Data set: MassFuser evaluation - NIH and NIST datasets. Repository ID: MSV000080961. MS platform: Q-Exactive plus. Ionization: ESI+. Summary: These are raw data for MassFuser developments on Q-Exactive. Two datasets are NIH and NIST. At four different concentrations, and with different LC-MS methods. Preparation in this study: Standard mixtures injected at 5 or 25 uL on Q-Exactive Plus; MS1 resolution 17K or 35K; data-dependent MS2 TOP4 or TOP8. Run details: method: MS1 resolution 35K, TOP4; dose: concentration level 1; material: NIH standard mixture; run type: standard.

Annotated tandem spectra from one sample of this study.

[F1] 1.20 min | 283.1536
57.070/3; 59.050/8 (C3H7O+); 79.021/7; 85.065/4 (C5H9O+ (loss of C10H14O4)); 107.086/6 (C8H11+ (loss of C7H12O5))
109.065/4 (C7H9O+ (loss of C8H14O4)); 121.065/9 (C8H9O+ (loss of C7H14O4)); 123.081/7 (C8H11O+ (loss of C7H12O4)); 135.081/14 (C9H11O+ (loss of C6H12O4)); 138.067/3
151.076/16 (C9H11O2+ (loss of C6H12O3)); 153.091/13 (C9H13O2+ (loss of C6H10O3)); 163.075/2; 181.086/100 (C10H13O3+ (loss of C5H10O2)); 182.090/5
283.153/10 (C15H23O5+ precursor)
Call: Composition C15H23O5+; not identified further. Estimated probability 0.99.

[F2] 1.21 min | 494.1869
57.034/9 (C3H5O+); 61.029/2; 69.034/10 (C4H5O+); 73.029/30 (C3H5O2+); 84.081/4
85.029/20 (C4H5O2+); 97.029/30 (C5H5O2+); 102.091/2; 115.039/29 (C5H7O3+); 127.039/9 (C6H7O3+)
133.050/4; 145.050/9 (C6H9O4+); 151.039/36 (C8H7O3+); 161.129/5; 171.113/3
183.065/100 (C9H11O4+); 184.069/5; 241.072/3; 447.347/3
Call: Ion C20H32NO13+, likely [M+NH4]+ of C20H28O13; structure open. Likely class: Tannins. Estimated probability 0.99.
Candidates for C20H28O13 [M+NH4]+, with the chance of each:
- COC(=O)c1ccc(OC2OC(COC3OCC(O)C(O)C3O)C(O)C(O)C2O)c(OC)c1 (in silico) (0.21)
- Primulaverin, COC(=O)c1cc(OC)ccc1OC1OC(COC2OCC(O)C(O)C2O)C(O)C(O)C1O (0.08)
- Primeverin, COC(=O)c1ccc(OC)cc1OC1OC(COC2OCC(O)C(O)C2O)C(O)C(O)C1O (0.06)
- something else (0.65)

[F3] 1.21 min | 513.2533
81.070/2; 123.117/5 (C9H15+); 140.068/9 (C5H11NNaO2+); 169.123/2; 183.111/5 (C7H16N2NaO2+)
225.122/2; 251.101/2; 279.095/72; 280.099/4; 293.111/27
294.114/2; 311.121/39; 311.156/2; 312.125/4; 325.137/3
439.219/2; 453.232/5 (C19H34N4NaO7+ (loss of C2H4O2)); 513.254/100 (C21H38N4NaO9+ precursor)
Call: Ion C21H38N4NaO9+, likely [M+Na]+ of C21H38N4O9; structure open. Likely class: Fatty Acyls. Estimated probability 0.97.
Candidates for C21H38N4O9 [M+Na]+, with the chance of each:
- COC(=O)C(O)(CC(=O)NCCCCCN(O)C(C)=O)CC(=O)NCCCCCN(O)C(C)=O (in silico) (0.18)
- something else (0.82)

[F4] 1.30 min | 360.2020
59.061/2; 79.054/11 (C6H7+); 81.070/10 (C6H9+); 95.049/4; 97.029/9 (C5H5O2+)
101.003/3; 105.070/2; 109.065/3; 111.081/100 (C7H11O+); 112.083/3
117.070/8 (C9H9+); 131.085/3; 143.085/3; 145.065/9 (C10H9O+); 159.081/6 (C11H11O+)
161.059/2; 163.075/9 (C10H11O2+ (loss of C7H19NO5)); 177.090/3; 179.070/2; 181.087/2
187.077/2; 205.086/13; 206.929/2; 219.105/3; 223.096/12
265.107/12 (C14H17O5+ (loss of C3H13NO2)); 297.134/8 (C15H21O6+ (loss of C2H9NO))
Call: Ion C17H30NO7+, likely [M+NH4]+ of C17H26O7; structure open. Estimated probability 0.96.

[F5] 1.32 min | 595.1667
57.034/2 (C3H5O+); 71.049/25 (C4H7O+); 85.029/27 (C4H5O2+); 129.055/7 (C6H9O3+); 287.055/47 (C15H11O6+)
288.058/4; 303.049/100 (C15H11O7+); 304.053/10; 447.348/2; 449.111/6
Call: Neutral formula C27H30O15 ([M+H]+); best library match Quercetin-3,7-O-alpha-L-dirhamnopyranoside, SMILES CC1OC(Oc2cc(O)c3c(=O)c(OC4OC(C)C(O)C(O)C4O)c(-c4ccc(O)c(O)c4)oc3c2)C(O)C(O)C1O. Regioisomers cannot be ruled out by MS2. (Flavonoids)

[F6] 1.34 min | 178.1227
56.965/4; 58.066/21 (C3H8N+ (loss of C8H8O)); 59.073/1; 61.011/3; 79.021/4
90.948/5; 91.054/12 (C7H7+ (loss of C4H9NO)); 107.049/2; 107.950/2; 116.005/2
119.049/48 (C8H7O+ (loss of C3H9N)); 125.961/2; 128.951/4; 134.956/13; 136.953/2
145.029/3; 146.962/2; 150.951/20; 151.076/1; 152.967/7
155.975/2; 159.033/1; 160.076/2; 168.961/7; 178.123/100 (C11H16NO+ precursor)
Call: Ion C11H16NO+, likely [M+H]+ of C11H15NO; structure open. Estimated probability 0.95.

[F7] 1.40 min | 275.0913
79.022/3; 99.987/7; 107.049/27 (C7H7O+ (loss of C8H8O4)); 139.039/100 (C7H7O3+ (loss of C8H8O2)); 140.043/4
145.065/5 (C10H9O+ (loss of C5H6O4)); 149.060/27 (C9H9O2+ (loss of C6H6O3)); 189.055/15; 191.070/9 (C11H11O3+ (loss of C4H4O2)); 195.949/5
275.091/6 (C15H15O5+ precursor)
Call: Level 3: C15H14O5 | [M+H]+ | Afzelechin or isomer | Oc1ccc(C2Oc3cc(O)cc(O)c3CC2O)cc1. Class: Phenylpropanoids and polyketides > Flavonoids.

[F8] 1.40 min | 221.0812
62.019/1; 84.960/4; 90.977/9; 105.070/1; 115.054/1
117.070/6 (C9H9+ (loss of C3H4O4)); 119.049/1; 121.065/1; 134.956/2; 135.080/1
144.058/1; 145.065/28 (C10H9O+ (loss of C2H4O3)); 146.068/1; 147.044/1; 147.081/2 (C10H11O+ (loss of C2H2O3))
150.952/3; 152.952/1; 152.967/1; 155.060/3; 161.059/4 (C10H9O2+ (loss of C2H4O2))
162.974/4; 163.076/7 (C10H11O2+ (loss of C2H2O2)); 170.963/1; 173.060/25 (C11H9O2+ (loss of CH4O2)); 174.063/1
174.985/1; 175.075/3 (C11H11O2+ (loss of CH2O2)); 178.946/1; 180.984/6; 189.055/9 (C11H9O3+ (loss of CH4O))
190.061/1; 191.070/21 (C11H11O3+ (loss of CH2O)); 192.074/1; 196.957/1; 203.070/8 (C12H11O3+ (loss of H2O))
221.081/100 (C12H13O4+ precursor)
Call: Composition C12H13O4+; not identified further. Likely class: Tetralins. Estimated probability 1.00.

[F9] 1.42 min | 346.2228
91.054/5 (C7H7+); 119.049/5 (C8H7O+); 137.060/100 (C8H9O2+); 151.039/5 (C8H7O3+ (loss of C9H25NO3)); 181.086/12 (C10H13O3+ (loss of C7H19NO3))
283.154/10 (C15H23O5+ (loss of C2H9NO)); 305.035/2
Call: Level 4: C17H32NO6+.

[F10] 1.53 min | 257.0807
84.960/2; 119.049/4 (C8H7O+ (loss of C7H6O3)); 120.066/5; 134.957/2; 137.024/75 (C7H5O3+ (loss of C8H8O))
147.044/38 (C9H7O2+ (loss of C6H6O2)); 163.039/2 (C9H7O3+ (loss of C6H6O)); 178.946/2; 211.075/7 (C14H11O2+ (loss of CH2O2)); 232.928/2
239.071/8 (C15H11O3+ (loss of H2O)); 242.057/2; 257.081/100 (C15H13O4+ precursor)
Call: [M+H]+, C15H12O4, O=C(C=Cc1ccc(O)cc1)c1ccc(O)cc1O, isoliquiritigenin [level 2] Could also be Liquiritigenin (O=C1CC(c2ccc(O)cc2)Oc2cc(O)ccc21). (Phenylpropanoids and polyketides / Linear 1,3-diarylpropanoids)

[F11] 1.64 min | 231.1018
101.003/7; 131.049/16 (C9H7O+ (loss of C5H8O2)); 154.985/2; 159.044/3; 161.060/2
189.055/100 (C11H9O3+ (loss of C3H6)); 190.058/6; 203.071/7 (C12H11O3+ (loss of C2H4)); 208.956/2; 231.102/14 (C14H15O3+ precursor)
Call: Composition C14H15O3+; not identified further. Likely class: Coumarins and derivatives. Estimated probability 1.00.

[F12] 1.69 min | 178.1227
56.965/5; 58.066/19 (C3H8N+ (loss of C8H8O)); 59.073/2; 61.011/2; 72.937/1
79.022/2; 90.948/4; 91.054/13 (C7H7+ (loss of C4H9NO)); 119.049/48 (C8H7O+ (loss of C3H9N)); 121.065/21 (C8H9O+ (loss of C3H7N))
128.951/3; 134.956/6; 136.953/2; 140.013/2; 146.961/2
147.044/2; 149.018/2; 150.026/1; 150.091/4 (C9H12NO+ (loss of C2H4)); 150.951/12
151.024/2; 152.967/4; 155.018/3; 155.975/2; 158.031/2
167.036/14; 168.962/3; 172.953/2; 176.041/15; 178.123/100 (C11H16NO+ precursor)
Call: Ion C11H16NO+, likely [M+H]+ of C11H15NO; structure open. Estimated probability 0.92.
